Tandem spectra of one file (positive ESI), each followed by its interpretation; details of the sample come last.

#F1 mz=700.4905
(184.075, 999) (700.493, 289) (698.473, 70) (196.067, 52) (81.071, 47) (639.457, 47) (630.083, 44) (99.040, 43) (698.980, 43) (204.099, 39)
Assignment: phosphatidylcholine; PC 30:3; C38H70NO8P; [M+H]+. Retention 8.8 min.
Peak formulas, by exact mass: 700.493 C38H71NO8P+ (precursor); 184.075 C5H15NO4P+; 81.071 C6H9+

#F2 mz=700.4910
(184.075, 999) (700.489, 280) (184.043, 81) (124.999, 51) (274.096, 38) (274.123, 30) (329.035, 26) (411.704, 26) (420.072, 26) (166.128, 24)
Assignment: Fragments are those of a phosphatidylcholine. Mass fits PC 30:3, C38H70NO8P, as [M+H]+. Retention 8.8 min.
Peak formulas, by exact mass: 700.489 C38H71NO8P+ (precursor); 184.075 C5H15NO4P+; 124.999 C2H6O4P+

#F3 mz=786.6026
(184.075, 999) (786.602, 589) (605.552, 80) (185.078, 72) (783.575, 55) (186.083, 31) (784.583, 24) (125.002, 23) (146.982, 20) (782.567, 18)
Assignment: Level 3: PC 36:2 | C44H84NO8P | [M+H]+. Retention 8.9 min.
Peak formulas, by exact mass: 786.602 C44H85NO8P+ (precursor); 605.552 C39H73O4+ (loss of C5H12NO4P); 184.075 C5H15NO4P+

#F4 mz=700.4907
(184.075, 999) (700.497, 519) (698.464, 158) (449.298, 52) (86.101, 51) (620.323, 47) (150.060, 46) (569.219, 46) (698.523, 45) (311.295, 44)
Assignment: PC 30:3, C38H70NO8P, [M+H]+; phosphatidylcholine by its class-specific fragments. Retention 8.9 min.
Peak formulas, by exact mass: 700.497 C38H71NO8P+ (precursor); 311.295 C20H39O2+; 184.075 C5H15NO4P+

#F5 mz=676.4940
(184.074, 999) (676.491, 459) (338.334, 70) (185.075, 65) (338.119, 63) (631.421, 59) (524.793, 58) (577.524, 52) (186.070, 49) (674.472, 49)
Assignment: phosphatidylcholine; PC 28:1; C36H70NO8P; [M+H]+. Only the total of carbons and double bonds is known. Retention 9.0 min.
Peak formulas, by exact mass: 676.491 C36H71NO8P+ (precursor); 184.074 C5H15NO4P+

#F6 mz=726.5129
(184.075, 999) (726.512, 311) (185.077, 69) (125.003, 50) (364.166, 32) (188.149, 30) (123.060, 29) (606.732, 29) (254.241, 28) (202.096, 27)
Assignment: Level 3: PC 32:4 | C40H72NO8P | [M+H]+. Retention 9.1 min.

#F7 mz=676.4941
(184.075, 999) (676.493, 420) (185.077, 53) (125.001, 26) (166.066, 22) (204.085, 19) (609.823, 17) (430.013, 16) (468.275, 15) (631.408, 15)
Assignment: phosphatidylcholine; PC 28:1; C36H70NO8P; [M+H]+. Retention 9.1 min.
Peak formulas, by exact mass: 676.493 C36H71NO8P+ (precursor); 184.075 C5H15NO4P+

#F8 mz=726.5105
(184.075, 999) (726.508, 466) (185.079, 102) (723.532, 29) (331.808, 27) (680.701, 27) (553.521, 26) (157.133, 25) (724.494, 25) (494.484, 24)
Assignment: phosphatidylcholine; PC 32:4; C40H72NO8P; [M+H]+. Retention 9.1 min.
Peak formulas, by exact mass: 726.508 C40H73NO8P+ (precursor); 184.075 C5H15NO4P+

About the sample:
Organism or sample type: Mus musculus
Mass spectrometer: Bruker impact HD (Q-TOF)
Preparation in this study: Untargeted LC-MS/MS on a Bruker impact HD Q-TOF of extracts from maternal and fetal tissues, serum, urine, feces and cecal content.
Material: fetal brain
Time: embryonic day 17.5
Project: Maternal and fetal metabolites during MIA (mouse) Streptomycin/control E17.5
